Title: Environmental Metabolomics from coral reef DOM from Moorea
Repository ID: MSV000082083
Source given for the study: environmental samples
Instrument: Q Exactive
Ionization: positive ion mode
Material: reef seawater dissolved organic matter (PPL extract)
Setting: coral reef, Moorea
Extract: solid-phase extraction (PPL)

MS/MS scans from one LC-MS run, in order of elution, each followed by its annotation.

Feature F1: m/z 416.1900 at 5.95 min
399.169;7, 381.155;12 (C19H25O8+), 367.140;12 (C18H23O8+), 363.145;8 (C19H23O7+), 353.160;6 (C18H25O7+), 349.129;11 (C18H21O7+), 331.118;9 (C18H19O6+), 321.134;12 (C17H21O6+), 307.118;7 (C16H19O6+), 303.123;9 (C17H19O5+), 289.107;7 (C16H17O5+), 275.128;7 (C16H19O4+), 261.113;7, 243.102;7, 177.112;12 (C8H17O4+), 134.089;12, 133.086;56 (C6H13O3+), 99.080;12 (C6H11O+), 90.063;14, 89.060;100 (C4H9O2+), 87.044;14 (C4H7O2+), 81.070;9 (C6H9+)
Result: Likely formula C19H26O9 ([M+NH4]+, ion C19H30NO9+). Confidence 0.96.

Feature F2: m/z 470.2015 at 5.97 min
453.178;42, 447.345;44, 435.161;94, 421.150;74 (C21H25O9+), 417.147;52, 407.174;43, 403.137;74, 393.155;41 (C20H25O8+), 389.161;54, 385.124;31, 375.144;71 (C20H23O7+), 361.126;36, 357.133;66 (C20H21O6+), 343.118;43 (C19H19O6+), 339.122;31 (C20H19O5+), 329.138;45 (C19H21O5+), 315.123;46, 297.111;32, 269.117;40, 185.173;35, 184.170;54 (C11H22NO+), 99.044;100 (C5H7O2+)
Result: Ion formula C22H32NO10+; adduct and structure open. Confidence 0.91.

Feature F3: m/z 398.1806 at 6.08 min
381.192;23, 381.154;54 (C19H25O8+), 366.157;21, 363.181;36, 363.144;70 (C19H23O7+), 349.128;43 (C18H21O7+), 345.170;30, 345.133;25 (C19H21O6+), 335.149;37 (C18H23O6+), 331.154;19, 331.118;26 (C18H19O6+), 321.133;26 (C17H21O6+), 317.175;20, 317.138;33 (C18H21O5+), 303.122;39 (C17H19O5+), 285.112;28 (C17H17O4+), 275.128;24 (C16H19O4+), 257.117;29 (C16H17O3+), 243.138;20 (C16H19O2+), 243.102;23, 229.122;22 (C15H17O2+), 117.055;100 (C5H9O3+)
Result: Likely formula C19H24O8 ([M+NH4]+, ion C19H28NO8+). Confidence 0.97.

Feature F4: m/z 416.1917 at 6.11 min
399.166;42 (C19H27O9+), 381.154;89 (C19H25O8+), 367.139;96 (C18H23O8+), 363.143;53 (C19H23O7+), 353.159;55 (C18H25O7+), 349.128;96 (C18H21O7+), 339.144;55 (C17H23O7+), 335.149;53 (C18H23O6+), 331.117;43 (C18H19O6+), 321.133;100 (C17H21O6+), 307.117;57 (C16H19O6+), 303.122;74 (C17H19O5+), 289.107;56 (C16H17O5+), 279.123;44 (C15H19O5+), 275.127;51 (C16H19O4+), 271.097;44 (C16H15O4+), 261.112;58, 247.096;46, 243.102;53, 219.102;44 (C13H15O3+), 215.107;42 (C14H15O2+), 99.044;63 (C5H7O2+)
Result: Likely formula C19H26O9 ([M+NH4]+, ion C19H30NO9+). Confidence 0.97.

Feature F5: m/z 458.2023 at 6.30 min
447.348;38, 423.162;86, 409.149;86 (C20H25O9+), 405.148;57, 395.173;48, 391.137;97, 377.161;44 (C20H25O7+), 373.126;46, 363.144;100 (C19H23O7+), 349.129;47 (C18H21O7+), 345.133;90 (C19H21O6+), 331.154;39 (C19H23O5+), 331.117;66 (C18H19O6+), 327.122;40 (C19H19O5+), 317.138;54 (C18H21O5+), 313.106;55, 303.122;61, 299.127;44 (C18H19O4+), 285.112;67, 271.096;38, 257.117;42, 243.102;51 (C15H15O3+)
Result: Likely formula C21H28O10 ([M+NH4]+, ion C21H32NO10+). Confidence 0.97.

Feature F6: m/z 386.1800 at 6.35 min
369.153;78, 351.181;47, 351.143;100 (C18H23O7+), 337.128;86 (C17H21O7+), 333.169;31, 333.132;31, 323.149;64 (C17H23O6+), 319.154;38, 319.117;64 (C17H19O6+), 309.133;43 (C16H21O6+), 305.138;48 (C17H21O5+), 291.122;88 (C16H19O5+), 277.107;40 (C15H17O5+), 273.112;45 (C16H17O4+), 263.127;44 (C15H19O4+), 259.096;38 (C15H15O4+), 249.112;30 (C14H17O4+), 245.117;51 (C15H17O3+), 231.102;52, 217.123;31 (C14H17O2+), 213.092;32, 203.106;33 (C13H15O2+)
Result: Likely formula C18H24O8 ([M+NH4]+, ion C18H28NO8+). Confidence 0.98.

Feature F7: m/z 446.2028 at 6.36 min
411.165;59 (C20H27O9+), 397.152;77, 379.138;100 (C19H23O8+), 365.157;42, 365.123;40 (C18H21O8+), 361.127;58, 351.144;86 (C18H23O7+), 347.112;52 (C18H19O7+), 337.129;50 (C17H21O7+), 333.133;71 (C18H21O6+), 319.117;77 (C17H19O6+), 305.138;44 (C17H21O5+), 305.101;41, 301.107;62 (C17H17O5+), 291.123;62, 287.128;49 (C17H19O4+), 287.092;43, 277.107;49, 273.112;60, 259.097;47, 231.102;53 (C14H15O3+), 135.081;42 (C9H11O+)
Result: Likely formula C20H28O10 ([M+NH4]+, ion C20H32NO10+). Confidence 0.96.

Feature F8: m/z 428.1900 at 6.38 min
411.163;49, 393.193;38, 393.154;92 (C20H25O8+), 379.139;88 (C19H23O8+), 375.141;39, 365.159;55 (C19H25O7+), 361.166;35, 361.128;70 (C19H21O7+), 351.144;47 (C18H23O7+), 347.149;50 (C19H23O6+), 333.133;79 (C18H21O6+), 315.159;35 (C19H23O4+), 315.123;51 (C18H19O5+), 305.138;39 (C17H21O5+), 301.107;47 (C17H17O5+), 287.128;53 (C17H19O4+), 273.112;40, 255.102;33, 155.107;100 (C9H15O2+), 117.091;40 (C6H13O2+), 113.060;39 (C6H9O2+), 99.044;46 (C5H7O2+)
Result: Likely formula C20H26O9 ([M+NH4]+, ion C20H30NO9+). Confidence 0.95.

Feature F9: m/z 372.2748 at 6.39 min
372.275;100 (precursor), 295.189;9, 193.159;9 (C13H21O+), 175.148;13 (C13H19+), 151.148;24 (C11H19+), 149.133;5 (C11H17+), 144.102;5 (C7H14NO2+), 133.101;4 (C10H13+), 109.101;11 (C8H13+), 99.044;5 (C5H7O2+), 95.086;35 (C7H11+), 85.029;80 (C4H5O2+), 81.070;30 (C6H9+)
Result: [M+H]+ of CAR 13:1;O, C20H37NO5 (rule-based lipid annotation). Only the carbons, unsaturation and extra oxygens of the chain are known.

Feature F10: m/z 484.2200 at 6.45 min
484.217;39 (precursor), 467.201;44, 449.181;97 (C23H29O9+), 447.347;56, 435.167;78, 417.157;84, 403.181;44, 399.141;55, 389.162;76, 375.144;40 (C20H23O7+), 371.150;100 (C21H23O6+), 357.133;54 (C20H21O6+), 343.154;56 (C20H23O5+), 339.123;50 (C20H19O5+), 329.139;59, 325.143;43 (C20H21O4+), 311.127;46, 297.148;43, 283.133;59, 269.117;39, 259.154;51 (C13H23O5+), 117.055;39 (C5H9O3+)
Result: Ion formula C23H34NO10+; adduct and structure open. Confidence 1.00.

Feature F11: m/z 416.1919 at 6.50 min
381.152;52, 367.139;62 (C18H23O8+), 353.160;34 (C18H25O7+), 349.128;52 (C18H21O7+), 339.144;36 (C17H23O7+), 321.133;61 (C17H21O6+), 307.117;36 (C16H19O6+), 303.159;29 (C18H23O4+), 303.122;44 (C17H19O5+), 289.107;49 (C16H17O5+), 279.123;28 (C15H19O5+), 271.096;28 (C16H15O4+), 261.112;35, 243.102;30, 163.148;34 (C12H19+), 149.060;34 (C9H9O2+), 121.101;48 (C9H13+), 107.086;30 (C8H11+), 99.044;100 (C5H7O2+), 95.086;32 (C7H11+), 93.070;29 (C7H9+), 81.070;41 (C6H9+)
Result: Likely formula C19H26O9 ([M+NH4]+, ion C19H30NO9+). Confidence 0.96.

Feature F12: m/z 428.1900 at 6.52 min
411.163;65, 393.193;49, 393.153;96, 379.139;100 (C19H23O8+), 375.183;49, 365.159;51 (C19H25O7+), 361.165;52, 361.128;74 (C19H21O7+), 351.144;57 (C18H23O7+), 347.149;47 (C19H23O6+), 333.169;43 (C19H25O5+), 333.133;86 (C18H21O6+), 319.117;48 (C17H19O6+), 315.159;54 (C19H23O4+), 315.122;63 (C18H19O5+), 305.138;44 (C17H21O5+), 301.107;48 (C17H17O5+), 287.128;49 (C17H19O4+), 273.112;59, 255.102;44, 227.107;45 (C15H15O2+), 117.055;99 (C5H9O3+)
Result: Likely formula C20H26O9 ([M+NH4]+, ion C20H30NO9+). Confidence 0.97.
